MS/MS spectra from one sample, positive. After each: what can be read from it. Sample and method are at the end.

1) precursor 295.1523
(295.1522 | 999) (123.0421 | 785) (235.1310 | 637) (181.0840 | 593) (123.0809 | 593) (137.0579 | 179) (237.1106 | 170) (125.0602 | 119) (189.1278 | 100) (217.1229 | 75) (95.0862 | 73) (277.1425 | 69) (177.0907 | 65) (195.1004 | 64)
Composition C14H24NaO5+; not identified further. Another ion of the same compound would help confirm this. Retention time: 733 s.
Annotated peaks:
  95.0862 C7H11+
  123.0421 C5H8NaO2+
  125.0602 C7H9O2+
  137.0579 C6H10NaO2+
  177.0907 C9H14NaO2+
  181.0840 C8H14NaO3+
  189.1278 C13H17O+
  195.1004 C9H16NaO3+
  217.1229 C14H17O2+ (H7NaO3 lost)
  235.1310 C12H20NaO3+ (C2H4O2 lost)
  237.1106 C11H18NaO4+ (C3H6O lost)
  277.1425 C14H22NaO4+ (H2O lost)
  295.1522 C14H24NaO5+ (precursor)

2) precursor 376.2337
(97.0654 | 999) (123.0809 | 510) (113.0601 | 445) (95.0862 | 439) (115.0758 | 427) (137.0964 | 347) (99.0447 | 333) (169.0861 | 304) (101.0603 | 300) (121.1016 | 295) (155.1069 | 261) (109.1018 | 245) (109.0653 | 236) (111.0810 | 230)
C18H34NO7+; most likely C18H30O7 as [M+NH4]+. No structure assigned. Retention time: 744 s.
Annotated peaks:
  95.0862 C7H11+
  97.0654 C6H9O+
  99.0447 C5H7O2+
  101.0603 C5H9O2+
  109.0653 C7H9O+
  109.1018 C8H13+
  111.0810 C7H11O+
  113.0601 C6H9O2+
  115.0758 C6H11O2+
  121.1016 C9H13+
  137.0964 C9H13O+
  155.1069 C9H15O2+
  169.0861 C9H13O3+

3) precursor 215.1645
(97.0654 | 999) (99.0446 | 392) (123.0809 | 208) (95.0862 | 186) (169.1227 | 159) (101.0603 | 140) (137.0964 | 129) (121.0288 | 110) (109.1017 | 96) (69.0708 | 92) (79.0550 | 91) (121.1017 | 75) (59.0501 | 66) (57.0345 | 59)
C12H23O3+; most likely C12H22O3 as [M+H]+. No structure assigned. Retention time: 744 s.
Annotated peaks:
  57.0345 C3H5O+
  59.0501 C3H7O+
  69.0708 C5H9+
  79.0550 C6H7+
  95.0862 C7H11+
  97.0654 C6H9O+
  99.0446 C5H7O2+
  101.0603 C5H9O2+
  109.1017 C8H13+
  121.1017 C9H13+ (C3H10O3 lost)
  137.0964 C9H13O+ (C3H10O2 lost)
  169.1227 C10H17O2+ (C2H6O lost)

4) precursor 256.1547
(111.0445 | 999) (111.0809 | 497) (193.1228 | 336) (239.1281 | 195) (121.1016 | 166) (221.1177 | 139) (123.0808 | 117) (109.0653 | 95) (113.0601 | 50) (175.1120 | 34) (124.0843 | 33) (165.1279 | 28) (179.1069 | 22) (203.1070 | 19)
C13H22NO4+; most likely C13H18O4 as [M+NH4]+. No structure assigned. Retention time: 744 s.
Annotated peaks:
  109.0653 C7H9O+
  111.0445 C6H7O2+
  111.0809 C7H11O+
  113.0601 C6H9O2+
  121.1016 C9H13+
  193.1228 C12H17O2+ (CH5NO2 lost)
  221.1177 C13H17O3+ (H2O + NH3 lost)
  239.1281 C13H19O4+ (NH3 lost)

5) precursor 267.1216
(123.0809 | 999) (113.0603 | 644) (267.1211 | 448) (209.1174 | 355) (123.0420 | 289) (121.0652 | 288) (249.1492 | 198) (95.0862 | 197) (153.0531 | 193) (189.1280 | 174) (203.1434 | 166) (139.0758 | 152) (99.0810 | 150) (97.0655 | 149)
Composition C12H20NaO5+; not identified further. Another ion of the same compound would help confirm this. Retention time: 730 s.
Annotated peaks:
  95.0862 C7H11+
  97.0655 C6H9O+
  99.0810 C6H11O+
  113.0603 C6H9O2+
  121.0652 C8H9O+
  123.0420 C5H8NaO2+
  139.0758 C8H11O2+
  153.0531 C6H10NaO3+
  209.1174 C12H17O3+ (H3NaO2 lost)
  267.1211 C12H20NaO5+ (precursor)

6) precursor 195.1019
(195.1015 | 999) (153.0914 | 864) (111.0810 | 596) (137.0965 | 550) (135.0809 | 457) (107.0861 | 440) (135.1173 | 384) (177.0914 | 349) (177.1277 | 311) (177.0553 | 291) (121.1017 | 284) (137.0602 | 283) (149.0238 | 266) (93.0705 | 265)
Composition C11H15O3+; not identified further. Retention time: 733 s.
Annotated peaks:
  93.0705 C7H9+
  107.0861 C8H11+ (C3H4O3 lost)
  111.0810 C7H11O+ (C4H4O2 lost)
  121.1017 C9H13+ (C2H2O3 lost)
  135.0809 C9H11O+ (C2H4O2 lost)
  137.0602 C8H9O2+ (C3H6O lost)
  137.0965 C9H13O+ (C2H2O2 lost)
  153.0914 C9H13O2+ (C2H2O lost)
  177.0914 C11H13O2+ (H2O lost)
  195.1015 C11H15O3+ (precursor)

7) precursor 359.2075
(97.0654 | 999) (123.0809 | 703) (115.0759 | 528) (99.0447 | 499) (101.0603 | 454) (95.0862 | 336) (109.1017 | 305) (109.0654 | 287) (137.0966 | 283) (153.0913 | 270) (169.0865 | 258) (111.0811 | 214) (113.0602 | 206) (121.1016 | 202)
Composition C18H31O7+; not identified further. Retention time: 724 s.
Annotated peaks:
  95.0862 C7H11+
  97.0654 C6H9O+
  99.0447 C5H7O2+
  101.0603 C5H9O2+
  109.0654 C7H9O+
  109.1017 C8H13+
  111.0811 C7H11O+
  113.0602 C6H9O2+
  115.0759 C6H11O2+
  121.1016 C9H13+
  137.0966 C9H13O+
  153.0913 C9H13O2+
  169.0865 C9H13O3+

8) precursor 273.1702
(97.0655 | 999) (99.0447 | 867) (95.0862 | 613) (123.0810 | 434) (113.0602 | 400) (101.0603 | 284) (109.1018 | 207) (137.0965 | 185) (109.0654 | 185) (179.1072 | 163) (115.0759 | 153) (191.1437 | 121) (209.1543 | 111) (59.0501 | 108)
C14H25O5+; most likely C14H24O5 as [M+H]+. No structure assigned. Retention time: 721 s.
Annotated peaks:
  59.0501 C3H7O+
  95.0862 C7H11+
  97.0655 C6H9O+
  99.0447 C5H7O2+
  101.0603 C5H9O2+
  109.0654 C7H9O+
  109.1018 C8H13+
  113.0602 C6H9O2+
  115.0759 C6H11O2+
  137.0965 C9H13O+
  179.1072 C11H15O2+ (C3H10O3 lost)
  191.1437 C13H19O+ (CH6O4 lost)
  209.1543 C13H21O2+ (CH2O2 + H2O lost)

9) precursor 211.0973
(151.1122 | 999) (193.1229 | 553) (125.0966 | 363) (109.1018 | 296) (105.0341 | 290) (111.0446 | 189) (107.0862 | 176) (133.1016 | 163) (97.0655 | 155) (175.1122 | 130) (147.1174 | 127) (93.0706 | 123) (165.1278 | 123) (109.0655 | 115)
Composition C11H15O4+; not identified further. Retention time: 742 s.
Annotated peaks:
  93.0706 C7H9+
  97.0655 C6H9O+
  105.0341 C7H5O+
  107.0862 C8H11+
  109.0655 C7H9O+
  109.1018 C8H13+
  111.0446 C6H7O2+
  125.0966 C8H13O+ (C3H2O3 lost)
  133.1016 C10H13+ (CH2O4 lost)

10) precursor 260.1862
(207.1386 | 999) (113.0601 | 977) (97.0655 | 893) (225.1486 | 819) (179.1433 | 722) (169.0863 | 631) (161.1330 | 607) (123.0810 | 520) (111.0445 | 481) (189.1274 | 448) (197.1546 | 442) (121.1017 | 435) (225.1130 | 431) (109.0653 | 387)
C13H26NO4+; most likely C13H22O4 as [M+NH4]+. No structure assigned. Retention time: 735 s.
Annotated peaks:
  97.0655 C6H9O+
  109.0653 C7H9O+
  111.0445 C6H7O2+
  113.0601 C6H9O2+
  121.1017 C9H13+
  161.1330 C12H17+ (CH9NO4 lost)
  179.1433 C12H19O+ (CH7NO3 lost)
  197.1546 C12H21O2+ (CH5NO2 lost)
  207.1386 C13H19O2+ (2 H2O + NH3 lost)

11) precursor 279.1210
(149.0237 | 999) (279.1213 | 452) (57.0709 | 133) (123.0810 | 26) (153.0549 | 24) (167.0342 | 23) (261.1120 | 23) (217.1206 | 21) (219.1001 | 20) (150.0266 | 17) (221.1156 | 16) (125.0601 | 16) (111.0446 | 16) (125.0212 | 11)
Composition C13H20NaO5+; not identified further. Another ion of the same compound would help confirm this. Retention time: 718 s.
Annotated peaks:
  57.0709 C4H9+
  149.0237 C8H5O3+
  279.1213 C13H20NaO5+ (precursor)

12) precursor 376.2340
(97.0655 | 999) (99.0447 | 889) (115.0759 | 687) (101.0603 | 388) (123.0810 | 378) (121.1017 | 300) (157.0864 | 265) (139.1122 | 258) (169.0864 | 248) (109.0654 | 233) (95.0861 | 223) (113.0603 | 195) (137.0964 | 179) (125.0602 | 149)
C18H34NO7+; most likely C18H30O7 as [M+NH4]+. No structure assigned. Retention time: 719 s.
Annotated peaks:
  95.0861 C7H11+
  97.0655 C6H9O+
  99.0447 C5H7O2+
  101.0603 C5H9O2+
  109.0654 C7H9O+
  113.0603 C6H9O2+
  115.0759 C6H11O2+
  121.1017 C9H13+
  125.0602 C7H9O2+
  137.0964 C9H13O+
  139.1122 C9H15O+
  157.0864 C8H13O3+
  169.0864 C9H13O3+

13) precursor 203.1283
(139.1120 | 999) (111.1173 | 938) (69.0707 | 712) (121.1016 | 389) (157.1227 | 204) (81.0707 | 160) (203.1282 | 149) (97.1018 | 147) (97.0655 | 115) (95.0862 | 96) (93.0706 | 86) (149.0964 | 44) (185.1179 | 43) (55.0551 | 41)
Sebacic acid, C10H18O4, [M+H]+, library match (level 2). SMILES O=C(O)CCCCCCCCC(=O)O Regioisomers cannot be ruled out by MS2. Class: Lipids and lipid-like molecules > Fatty Acyls. Retention time: 723 s.
Annotated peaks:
  55.0551 C4H7+
  69.0707 C5H9+
  81.0707 C6H9+
  93.0706 C7H9+
  95.0862 C7H11+
  97.0655 C6H9O+
  97.1018 C7H13+
  111.1173 C8H15+ (C2H4O4 lost)
  121.1016 C9H13+ (CH6O4 lost)
  139.1120 C9H15O+ (CH2O2 + H2O lost)
  149.0964 C10H13O+ (3 H2O lost)
  203.1282 C10H19O4+ (precursor)

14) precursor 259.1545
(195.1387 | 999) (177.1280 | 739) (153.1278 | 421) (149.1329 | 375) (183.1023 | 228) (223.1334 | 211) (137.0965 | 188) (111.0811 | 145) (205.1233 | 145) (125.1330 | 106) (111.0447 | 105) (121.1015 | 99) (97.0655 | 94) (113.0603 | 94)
C13H23O5+; most likely C13H22O5 as [M+H]+. No structure assigned. Retention time: 722 s.
Annotated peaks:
  97.0655 C6H9O+
  111.0447 C6H7O2+
  111.0811 C7H11O+
  113.0603 C6H9O2+
  121.1015 C9H13+
  125.1330 C9H17+
  137.0965 C9H13O+
  149.1329 C11H17+
  153.1278 C10H17O+
  177.1280 C12H17O+ (CH6O4 lost)
  183.1023 C10H15O3+ (C3H8O2 lost)
  195.1387 C12H19O2+ (CH2O2 + H2O lost)
  205.1233 C13H17O2+ (3 H2O lost)
  223.1334 C13H19O3+ (2 H2O lost)

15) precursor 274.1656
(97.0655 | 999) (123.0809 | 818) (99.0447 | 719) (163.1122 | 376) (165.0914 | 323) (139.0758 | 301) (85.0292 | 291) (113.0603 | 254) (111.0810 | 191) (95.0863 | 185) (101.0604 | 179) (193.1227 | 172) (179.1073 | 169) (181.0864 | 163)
Composition C13H24NO5+; not identified further. Retention time: 737 s.
Annotated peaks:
  85.0292 C4H5O2+
  95.0863 C7H11+
  97.0655 C6H9O+
  99.0447 C5H7O2+
  101.0604 C5H9O2+
  111.0810 C7H11O+
  113.0603 C6H9O2+
  139.0758 C8H11O2+
  163.1122 C11H15O+
  165.0914 C10H13O2+
  179.1073 C11H15O2+ (C2H9NO3 lost)
  181.0864 C10H13O3+ (C3H11NO2 lost)
  193.1227 C12H17O2+ (CH7NO3 lost)

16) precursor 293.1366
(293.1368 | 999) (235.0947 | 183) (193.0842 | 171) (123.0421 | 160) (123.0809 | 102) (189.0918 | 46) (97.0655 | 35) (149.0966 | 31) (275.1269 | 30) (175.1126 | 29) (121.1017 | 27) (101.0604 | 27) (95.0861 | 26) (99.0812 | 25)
C14H22NaO5+; most likely C14H22O5 as [M+Na]+. No structure assigned. Retention time: 717 s.
Annotated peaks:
  95.0861 C7H11+
  97.0655 C6H9O+
  99.0812 C6H11O+
  101.0604 C5H9O2+
  121.1017 C9H13+
  123.0421 C5H8NaO2+
  149.0966 C10H13O+
  175.1126 C12H15O+
  189.0918 C12H13O2+
  193.0842 C9H14NaO3+
  235.0947 C11H16NaO4+ (C3H6O lost)
  275.1269 C14H20NaO4+ (H2O lost)
  293.1368 C14H22NaO5+ (precursor)

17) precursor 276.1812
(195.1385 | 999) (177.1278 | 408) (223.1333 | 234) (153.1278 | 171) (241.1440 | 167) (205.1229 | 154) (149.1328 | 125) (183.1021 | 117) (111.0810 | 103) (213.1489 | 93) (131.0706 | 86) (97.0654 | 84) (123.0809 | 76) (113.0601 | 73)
C13H26NO5+; most likely C13H22O5 as [M+NH4]+. No structure assigned. Retention time: 720 s.
Annotated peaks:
  97.0654 C6H9O+
  111.0810 C7H11O+
  113.0601 C6H9O2+
  131.0706 C6H11O3+
  149.1328 C11H17+
  153.1278 C10H17O+
  177.1278 C12H17O+ (CH9NO4 lost)
  183.1021 C10H15O3+ (C3H11NO2 lost)
  195.1385 C12H19O2+ (CH7NO3 lost)
  205.1229 C13H17O2+ (H9NO3 lost)
  213.1489 C12H21O3+ (CH5NO2 lost)
  223.1333 C13H19O3+ (2 H2O + NH3 lost)
  241.1440 C13H21O4+ (H2O + NH3 lost)

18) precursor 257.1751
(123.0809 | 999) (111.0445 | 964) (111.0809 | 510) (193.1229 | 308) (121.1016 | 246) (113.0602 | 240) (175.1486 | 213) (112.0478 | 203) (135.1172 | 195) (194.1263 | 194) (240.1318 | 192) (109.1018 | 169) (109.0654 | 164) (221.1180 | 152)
Composition C14H25O4+; not identified further. Retention time: 745 s.
Annotated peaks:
  109.0654 C7H9O+
  109.1018 C8H13+
  111.0445 C6H7O2+
  111.0809 C7H11O+
  113.0602 C6H9O2+
  121.1016 C9H13+
  135.1172 C10H15+
  175.1486 C13H19+ (CH6O4 lost)
  193.1229 C12H17O2+ (C2H8O2 lost)

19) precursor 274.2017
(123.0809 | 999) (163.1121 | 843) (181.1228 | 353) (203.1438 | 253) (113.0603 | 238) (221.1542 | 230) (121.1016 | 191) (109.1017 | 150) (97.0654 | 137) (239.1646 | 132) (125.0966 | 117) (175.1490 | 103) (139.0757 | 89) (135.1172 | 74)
Composition C14H28NO4+; not identified further. Retention time: 748 s.
Annotated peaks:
  97.0654 C6H9O+
  109.1017 C8H13+
  113.0603 C6H9O2+
  121.1016 C9H13+
  125.0966 C8H13O+
  135.1172 C10H15+
  139.0757 C8H11O2+
  163.1121 C11H15O+
  175.1490 C13H19+ (CH9NO4 lost)
  181.1228 C11H17O2+ (C3H11NO2 lost)
  203.1438 C14H19O+ (H9NO3 lost)
  221.1542 C14H21O2+ (2 H2O + NH3 lost)
  239.1646 C14H23O3+ (H2O + NH3 lost)

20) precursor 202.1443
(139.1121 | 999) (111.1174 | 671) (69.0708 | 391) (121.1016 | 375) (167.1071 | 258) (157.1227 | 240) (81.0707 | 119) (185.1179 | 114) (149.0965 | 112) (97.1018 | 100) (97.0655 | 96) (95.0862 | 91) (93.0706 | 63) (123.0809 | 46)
C10H20NO3+; most likely C10H16O3 as [M+NH4]+. No structure assigned. Retention time: 724 s.
Annotated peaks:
  69.0708 C5H9+
  81.0707 C6H9+
  93.0706 C7H9+
  95.0862 C7H11+
  97.0655 C6H9O+
  97.1018 C7H13+
  111.1174 C8H15+ (C2H5NO3 lost)
  121.1016 C9H13+ (CH7NO3 lost)
  139.1121 C9H15O+ (CH5NO2 lost)
  149.0965 C10H13O+ (2 H2O + NH3 lost)
  157.1227 C9H17O2+ (CH3NO lost)
  167.1071 C10H15O2+ (H2O + NH3 lost)
  185.1179 C10H17O3+ (NH3 lost)

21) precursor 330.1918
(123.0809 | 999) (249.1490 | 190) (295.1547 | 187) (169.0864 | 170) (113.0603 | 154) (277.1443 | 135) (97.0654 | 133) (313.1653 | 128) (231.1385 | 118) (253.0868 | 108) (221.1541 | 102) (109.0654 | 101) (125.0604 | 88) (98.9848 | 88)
C16H28NO6+; most likely C16H24O6 as [M+NH4]+. No structure assigned. Retention time: 734 s.
Annotated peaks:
  97.0654 C6H9O+
  109.0654 C7H9O+
  113.0603 C6H9O2+
  125.0604 C7H9O2+
  169.0864 C9H13O3+
  221.1541 C14H21O2+
  231.1385 C15H19O2+ (CH9NO4 lost)
  249.1490 C15H21O3+ (CH7NO3 lost)
  277.1443 C16H21O4+ (2 H2O + NH3 lost)
  295.1547 C16H23O5+ (H2O + NH3 lost)
  313.1653 C16H25O6+ (NH3 lost)

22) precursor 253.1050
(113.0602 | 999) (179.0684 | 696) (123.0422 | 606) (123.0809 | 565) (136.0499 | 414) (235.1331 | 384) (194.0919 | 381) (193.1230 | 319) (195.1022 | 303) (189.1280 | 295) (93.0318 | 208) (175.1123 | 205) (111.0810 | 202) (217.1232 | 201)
Composition C11H18NaO5+; not identified further. Another ion of the same compound would help confirm this. Retention time: 745 s.
Annotated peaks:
  93.0318 C4H6NaO+
  111.0810 C7H11O+
  113.0602 C6H9O2+
  123.0422 C5H8NaO2+
  179.0684 C8H12NaO3+ (C3H6O2 lost)
  195.1022 C11H15O3+ (H3NaO2 lost)

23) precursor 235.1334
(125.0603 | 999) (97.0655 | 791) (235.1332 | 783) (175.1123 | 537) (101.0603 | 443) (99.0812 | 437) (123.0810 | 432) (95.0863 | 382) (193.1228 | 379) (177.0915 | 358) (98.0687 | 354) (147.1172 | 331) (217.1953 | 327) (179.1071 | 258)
Composition C14H19O3+; not identified further. Retention time: 718 s.
Annotated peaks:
  95.0863 C7H11+
  97.0655 C6H9O+
  99.0812 C6H11O+
  101.0603 C5H9O2+
  125.0603 C7H9O2+
  147.1172 C11H15+ (C3H4O3 lost)
  175.1123 C12H15O+ (C2H4O2 lost)
  177.0915 C11H13O2+ (C3H6O lost)
  179.1071 C11H15O2+ (C3H4O lost)
  193.1228 C12H17O2+ (C2H2O lost)
  235.1332 C14H19O3+ (precursor)

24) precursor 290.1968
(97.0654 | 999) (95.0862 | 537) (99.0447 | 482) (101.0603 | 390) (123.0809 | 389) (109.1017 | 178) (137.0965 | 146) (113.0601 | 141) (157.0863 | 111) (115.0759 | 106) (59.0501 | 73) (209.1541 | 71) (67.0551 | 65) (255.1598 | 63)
C14H28NO5+; most likely C14H24O5 as [M+NH4]+. No structure assigned. Retention time: 723 s.
Annotated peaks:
  59.0501 C3H7O+
  67.0551 C5H7+
  95.0862 C7H11+
  97.0654 C6H9O+
  99.0447 C5H7O2+
  101.0603 C5H9O2+
  109.1017 C8H13+
  113.0601 C6H9O2+
  115.0759 C6H11O2+
  137.0965 C9H13O+
  157.0863 C8H13O3+
  209.1541 C13H21O2+ (CH7NO3 lost)
  255.1598 C14H23O4+ (H2O + NH3 lost)

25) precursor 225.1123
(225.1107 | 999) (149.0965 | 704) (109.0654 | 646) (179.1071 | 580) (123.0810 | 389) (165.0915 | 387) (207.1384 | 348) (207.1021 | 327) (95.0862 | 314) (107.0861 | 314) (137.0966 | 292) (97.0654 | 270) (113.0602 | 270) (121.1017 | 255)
Not annotated. Retention time: 720 s.

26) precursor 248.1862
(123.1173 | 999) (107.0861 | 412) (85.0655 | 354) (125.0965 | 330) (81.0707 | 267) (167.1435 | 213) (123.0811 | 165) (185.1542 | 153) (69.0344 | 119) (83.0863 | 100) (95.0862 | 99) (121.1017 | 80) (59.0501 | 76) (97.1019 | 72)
C12H26NO4+; most likely C12H22O4 as [M+NH4]+. No structure assigned. Retention time: 728 s.
Annotated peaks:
  59.0501 C3H7O+
  69.0344 C4H5O+
  81.0707 C6H9+
  83.0863 C6H11+
  85.0655 C5H9O+
  95.0862 C7H11+
  97.1019 C7H13+
  107.0861 C8H11+
  121.1017 C9H13+
  123.1173 C9H15+
  125.0965 C8H13O+
  167.1435 C11H19O+ (CH7NO3 lost)
  185.1542 C11H21O2+ (CH5NO2 lost)

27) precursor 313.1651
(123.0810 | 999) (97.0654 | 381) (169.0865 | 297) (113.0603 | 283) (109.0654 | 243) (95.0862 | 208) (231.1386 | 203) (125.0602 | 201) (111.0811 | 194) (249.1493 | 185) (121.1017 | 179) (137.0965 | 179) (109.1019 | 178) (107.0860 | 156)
Composition C16H25O6+; not identified further. Another ion of the same compound would help confirm this. Retention time: 738 s.
Annotated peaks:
  95.0862 C7H11+
  97.0654 C6H9O+
  107.0860 C8H11+
  109.0654 C7H9O+
  109.1019 C8H13+
  111.0811 C7H11O+
  113.0603 C6H9O2+
  121.1017 C9H13+
  125.0602 C7H9O2+
  137.0965 C9H13O+
  169.0865 C9H13O3+
  231.1386 C15H19O2+ (CH6O4 lost)
  249.1493 C15H21O3+ (CH2O2 + H2O lost)

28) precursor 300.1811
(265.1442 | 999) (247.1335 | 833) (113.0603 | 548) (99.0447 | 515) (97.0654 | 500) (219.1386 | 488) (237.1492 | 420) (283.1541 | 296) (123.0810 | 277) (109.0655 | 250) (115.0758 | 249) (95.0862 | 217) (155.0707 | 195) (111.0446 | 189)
Composition C15H26NO5+; not identified further. Retention time: 735 s.
Annotated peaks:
  95.0862 C7H11+
  97.0654 C6H9O+
  99.0447 C5H7O2+
  109.0655 C7H9O+
  111.0446 C6H7O2+
  113.0603 C6H9O2+
  115.0758 C6H11O2+
  155.0707 C8H11O3+
  219.1386 C14H19O2+ (CH7NO3 lost)
  237.1492 C14H21O3+ (CH5NO2 lost)
  247.1335 C15H19O3+ (2 H2O + NH3 lost)
  265.1442 C15H21O4+ (H2O + NH3 lost)

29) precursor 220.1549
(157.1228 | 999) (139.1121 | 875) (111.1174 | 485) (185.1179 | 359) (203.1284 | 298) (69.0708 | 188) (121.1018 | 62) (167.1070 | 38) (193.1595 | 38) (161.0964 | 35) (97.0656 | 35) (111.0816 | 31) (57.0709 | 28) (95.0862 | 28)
C10H22NO4+; most likely C10H18O4 as [M+NH4]+. No structure assigned. Retention time: 721 s.
Annotated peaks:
  69.0708 C5H9+
  111.1174 C8H15+
  121.1018 C9H13+ (CH9NO4 lost)
  139.1121 C9H15O+ (CH7NO3 lost)
  157.1228 C9H17O2+ (CH5NO2 lost)
  185.1179 C10H17O3+ (H2O + NH3 lost)
  203.1284 C10H19O4+ (NH3 lost)

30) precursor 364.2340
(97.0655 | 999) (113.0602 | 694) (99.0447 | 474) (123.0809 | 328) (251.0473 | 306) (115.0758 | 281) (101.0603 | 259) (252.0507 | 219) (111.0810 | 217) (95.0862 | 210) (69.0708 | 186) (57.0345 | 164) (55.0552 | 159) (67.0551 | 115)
C17H34NO7+; most likely C17H30O7 as [M+NH4]+. No structure assigned. Retention time: 741 s.
Annotated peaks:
  55.0552 C4H7+
  57.0345 C3H5O+
  67.0551 C5H7+
  69.0708 C5H9+
  95.0862 C7H11+
  97.0655 C6H9O+
  99.0447 C5H7O2+
  101.0603 C5H9O2+
  111.0810 C7H11O+
  113.0602 C6H9O2+
  115.0758 C6H11O2+

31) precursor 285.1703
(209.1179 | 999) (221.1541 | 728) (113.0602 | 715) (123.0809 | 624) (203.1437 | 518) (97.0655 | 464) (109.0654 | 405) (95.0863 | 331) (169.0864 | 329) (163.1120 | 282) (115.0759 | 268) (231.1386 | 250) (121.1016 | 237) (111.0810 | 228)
Composition C15H25O5+; not identified further. Retention time: 738 s.
Annotated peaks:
  95.0863 C7H11+
  97.0655 C6H9O+
  109.0654 C7H9O+
  111.0810 C7H11O+
  113.0602 C6H9O2+
  115.0759 C6H11O2+
  121.1016 C9H13+
  163.1120 C11H15O+
  169.0864 C9H13O3+
  203.1437 C14H19O+ (CH6O4 lost)
  209.1179 C12H17O3+ (C3H8O2 lost)
  221.1541 C14H21O2+ (CH2O2 + H2O lost)
  231.1386 C15H19O2+ (3 H2O lost)

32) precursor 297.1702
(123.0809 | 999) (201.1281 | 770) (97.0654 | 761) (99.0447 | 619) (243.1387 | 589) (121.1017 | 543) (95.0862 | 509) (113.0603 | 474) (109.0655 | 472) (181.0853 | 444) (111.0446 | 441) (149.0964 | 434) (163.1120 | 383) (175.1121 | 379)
Composition C16H25O5+; not identified further. Retention time: 749 s.
Annotated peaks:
  95.0862 C7H11+
  97.0654 C6H9O+
  99.0447 C5H7O2+
  109.0655 C7H9O+
  111.0446 C6H7O2+
  113.0603 C6H9O2+
  121.1017 C9H13+
  149.0964 C10H13O+
  163.1120 C11H15O+
  175.1121 C12H15O+
  201.1281 C14H17O+ (C2H8O4 lost)
  243.1387 C16H19O2+ (3 H2O lost)

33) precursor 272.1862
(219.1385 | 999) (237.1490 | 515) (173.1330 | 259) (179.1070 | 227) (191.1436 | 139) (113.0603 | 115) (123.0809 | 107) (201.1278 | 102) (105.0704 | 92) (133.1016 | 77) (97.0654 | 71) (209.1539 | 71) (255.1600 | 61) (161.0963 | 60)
Composition C14H26NO4+; not identified further. Retention time: 747 s.
Annotated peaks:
  97.0654 C6H9O+
  105.0704 C8H9+
  113.0603 C6H9O2+
  133.1016 C10H13+
  161.0963 C11H13O+
  173.1330 C13H17+ (CH9NO4 lost)
  179.1070 C11H15O2+ (C3H11NO2 lost)
  191.1436 C13H19O+ (CH7NO3 lost)
  201.1278 C14H17O+ (H9NO3 lost)
  209.1539 C13H21O2+ (CH5NO2 lost)
  219.1385 C14H19O2+ (2 H2O + NH3 lost)
  237.1490 C14H21O3+ (H2O + NH3 lost)
  255.1600 C14H23O4+ (NH3 lost)

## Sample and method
Source given for the study: C57BL/6
Acquired on: Q-Exactive
Study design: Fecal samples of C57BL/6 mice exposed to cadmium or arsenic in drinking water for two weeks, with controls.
Method: nanoLC Q-Exactive positive DDA
Study: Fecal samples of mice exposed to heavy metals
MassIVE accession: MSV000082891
